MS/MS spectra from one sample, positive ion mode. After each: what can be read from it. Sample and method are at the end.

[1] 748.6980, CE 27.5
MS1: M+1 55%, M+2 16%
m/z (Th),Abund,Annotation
669.9124,21,
457.0690,23,
369.3542,100,C27H45+
262.1181,21,
229.2724,20,
161.1337,33,C12H17+
147.1177,26,C11H15+
145.9127,19,
91.9517,65,
75.1087,17,
Call: Level 3: CE 24:3 | C51H86O2 | [M+NH4]+. The chain is known only by its carbons and double bonds. Retention 22.3 min.

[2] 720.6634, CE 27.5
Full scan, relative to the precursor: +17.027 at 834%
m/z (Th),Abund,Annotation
531.3719,20,
478.6746,22,
397.3830,59,C29H49+
369.3524,100,C27H45+
347.6868,25,
341.9090,18,
175.1494,24,C13H19+
173.8007,27,
161.1331,47,C12H17+
147.1171,46,C11H15+
135.1175,32,C10H15+
95.0861,30,C7H11+
91.9521,62,
75.0359,18,
57.0705,22,C4H9+
Call: CE 22:3, C49H82O2, [M+NH4]+; cholesteryl ester by its class-specific fragments. Retention 21.9 min.

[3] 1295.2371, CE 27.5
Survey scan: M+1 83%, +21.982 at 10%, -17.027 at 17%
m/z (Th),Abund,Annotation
1040.4990,5,
370.3557,8,
369.3522,100,C27H45+
243.2127,5,C18H27+
233.2275,8,C17H29+
229.1964,6,C17H25+
215.1803,6,C16H23+
203.1802,6,C15H23+
175.1493,13,C13H19+
161.1335,13,C12H17+
147.1177,18,C11H15+
135.1180,13,C10H15+
123.1181,7,C9H15+
121.1019,6,C9H13+
109.1021,11,C8H13+
95.0865,6,C7H11+
91.9558,6,
91.9497,36,
Call: [2M+NH4]+ of C44H78O2: CCCCCCCCCCCCCCCCC(=O)OC1CCC2(C)C(=CCC3C2CCC2(C)C(C(C)CCCC(C)C)CCC32)C1, or an isomer much like it. Another ion of the same compound would help confirm this. Retention 22.3 min.

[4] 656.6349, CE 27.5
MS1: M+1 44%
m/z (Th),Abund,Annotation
369.3532,100,C27H45+
287.2733,10,C21H35+
259.8300,6,
259.2436,9,C19H31+
243.2127,10,C18H27+
233.2289,9,C17H29+
215.1799,10,C16H23+
175.1492,18,C13H19+
161.1331,25,C12H17+
147.1176,34,C11H15+
135.1171,22,C10H15+
123.1178,8,C9H15+
109.1016,21,C8H13+
97.1014,8,C7H13+
95.0859,10,C7H11+
91.9499,37,
83.0859,10,C6H11+
71.0859,12,C5H11+
Call: CE 17:0, C44H78O2, [M+NH4]+; cholesteryl ester by its class-specific fragments. The spectrum gives chain length, not branching or attachment site. Retention 22.2 min.

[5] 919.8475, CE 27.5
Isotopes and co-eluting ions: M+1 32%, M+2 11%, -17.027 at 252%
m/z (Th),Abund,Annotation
620.5709,100,
619.5658,39,
604.5390,38,
603.5334,23,
592.5416,19,
265.2540,26,C18H33O+
135.1176,18,C10H15+
123.1171,17,C9H15+
121.1022,23,C9H13+
111.1177,17,C8H15+
109.1021,28,C8H13+
97.1018,26,C7H13+
95.0858,52,C7H11+
91.9531,32,
83.0861,30,C6H11+
81.0705,33,C6H9+
69.0704,27,C5H9+
67.0547,22,C5H7+
Call: The ion is C57H111N2O6+. Another ion of the same compound would help confirm this. Retention 21.4 min.

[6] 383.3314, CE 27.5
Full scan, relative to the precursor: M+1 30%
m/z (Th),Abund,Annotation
383.3319,100,precursor
365.3209,2,C27H41+ (loss of H2O)
247.2433,3,C18H31+
91.9537,2,
81.0703,6,C6H9+
71.0862,2,C5H11+
Call: The ion is C27H43O+. Likely class: Steroids and steroid derivatives. Retention 24.1 min.

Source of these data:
Organism or sample type: Mus musculus
Instrument: Thermo Q Exactive Orbitrap
Treatment: vehicle
Material: blood plasma
Medium: linoleic acid-enriched diet
Sample: sample source: Plasma; diet: LA; chromatography: Reversed phase; Thermo Acclaim C30 (150 x 2.1mm,3um)
Project: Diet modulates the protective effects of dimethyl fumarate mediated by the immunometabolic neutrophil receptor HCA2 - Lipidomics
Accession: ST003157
